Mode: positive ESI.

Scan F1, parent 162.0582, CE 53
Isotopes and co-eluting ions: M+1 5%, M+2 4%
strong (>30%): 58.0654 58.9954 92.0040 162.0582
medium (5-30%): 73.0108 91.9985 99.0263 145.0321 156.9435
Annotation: C6H12NO2S+; most likely C6H11NO2S as [M+H]+. No structure assigned. Retention time: 3.8 min.
Annotated peaks: 162.0582 C6H12NO2S+ (precursor) | 145.0321 C6H9O2S+ (NH3 lost) | 99.0263 C5H7S+ (CH5NO2 lost) | 73.0108 C3H5S+ (C3H7NO2 lost) | 58.9954 C2H3S+ | 58.0654 C3H8N+
Possible structures for C6H11NO2S [M+H]+ (probability): CC1(C)NC(C(=O)O)CS1, p=0.29 | 2-ethyl-1,3-thiazolidine-4-carboxylic acid, CCC1NC(C(=O)O)CS1, p=0.24 | 6-methylthiomorpholine-3-carboxylic acid, CC1CNC(C(=O)O)CS1, p=0.04 | other, p=0.43

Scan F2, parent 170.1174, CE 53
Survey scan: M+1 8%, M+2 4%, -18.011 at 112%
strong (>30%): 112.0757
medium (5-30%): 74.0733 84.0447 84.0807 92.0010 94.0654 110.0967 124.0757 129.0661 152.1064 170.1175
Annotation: Ion formula C9H16NO2+; adduct and structure open. Retention time: 3.8 min.
Annotated peaks: 170.1175 C9H16NO2+ (precursor) | 152.1064 C9H14NO+ (H2O lost) | 124.0757 C7H10NO+ (C2H6O lost) | 112.0757 C6H10NO+ (C3H6O lost) | 110.0967 C7H12N+ (C2H4O2 lost) | 94.0654 C6H8N+ (C3H8O2 lost) | 84.0807 C5H10N+ (C4H6O2 lost) | 84.0447 C4H6NO+ (C5H10O lost)

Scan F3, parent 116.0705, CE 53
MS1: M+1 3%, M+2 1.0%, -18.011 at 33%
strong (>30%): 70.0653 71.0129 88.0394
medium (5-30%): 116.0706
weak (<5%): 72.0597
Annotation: C5H10NO2+; most likely C5H9NO2 as [M+H]+. No structure assigned. Retention time: 3.9 min.
Annotated peaks: 116.0706 C5H10NO2+ (precursor) | 88.0394 C3H6NO2+ (C2H4 lost) | 71.0129 C3H3O2+ (C2H7N lost) | 70.0653 C4H8N+ (CH2O2 lost)

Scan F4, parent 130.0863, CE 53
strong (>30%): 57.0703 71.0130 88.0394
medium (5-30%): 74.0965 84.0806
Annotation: C6H12NO2+; most likely C6H11NO2 as [M+H]+. No structure assigned. Retention time: 3.9 min.
Annotated peaks: 88.0394 C3H6NO2+ (C3H6 lost) | 84.0806 C5H10N+ (CH2O2 lost) | 74.0965 C4H12N+ (C2O2 lost) | 71.0130 C3H3O2+ (C3H9N lost) | 57.0703 C4H9+ (C2H3NO2 lost)
Possible structures for C6H11NO2 [M+H]+ (probability): CC(C)NC(=O)C=CO (in silico), p=0.09 | 3-propoxyprop-2-enamide, CCCOC=CC(N)=O, p=0.03 | 3-hydroxy-N-propylprop-2-enamide, CCCNC(=O)C=CO, p=0.03 | other, p=0.85

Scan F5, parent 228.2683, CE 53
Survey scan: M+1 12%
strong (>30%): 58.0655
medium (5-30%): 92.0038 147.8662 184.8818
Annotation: Ion formula C15H34N+; adduct and structure open. Likely class: Organonitrogen compounds. Retention time: 3.8 min.
Annotated peaks: 58.0655 C3H8N+

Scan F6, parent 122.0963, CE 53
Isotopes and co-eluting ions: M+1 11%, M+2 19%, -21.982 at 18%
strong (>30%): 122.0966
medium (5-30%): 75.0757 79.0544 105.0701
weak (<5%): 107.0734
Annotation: Ion formula C8H12N+; adduct and structure open. Retention time: 3.8 min.
Annotated peaks: 122.0966 C8H12N+ (precursor) | 105.0701 C8H9+ (NH3 lost) | 79.0544 C6H7+ (C2H5N lost)

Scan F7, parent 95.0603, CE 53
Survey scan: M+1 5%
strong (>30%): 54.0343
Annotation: Ion formula C5H7N2+; adduct and structure open. Retention time: 3.8 min.
Annotated peaks: 54.0343 C3H4N+ (C2H3N lost)

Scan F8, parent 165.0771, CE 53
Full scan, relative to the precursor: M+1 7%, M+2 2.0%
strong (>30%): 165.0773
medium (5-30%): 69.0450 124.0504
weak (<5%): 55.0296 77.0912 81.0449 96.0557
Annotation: Ion formula C7H9N4O+; adduct and structure open. Retention time: 4.0 min.
Annotated peaks: 165.0773 C7H9N4O+ (precursor) | 124.0504 C5H6N3O+ (C2H3N lost) | 96.0557 C4H6N3+ (C3H3NO lost) | 81.0449 C4H5N2+ (C3H4N2O lost) | 69.0450 C3H5N2+ (C4H4N2O lost) | 55.0296 C2H3N2+

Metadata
MS platform: Thermo Q Exactive Orbitrap
Run type: pooled QC
Sample metadata: chromatography: HILIC; Merck SeQuant ZIC-HILIC (150 x 2.1 mm, 5 µm); sample source: Quality Control; treatment group: Quality Control; material: Duodenum
Title: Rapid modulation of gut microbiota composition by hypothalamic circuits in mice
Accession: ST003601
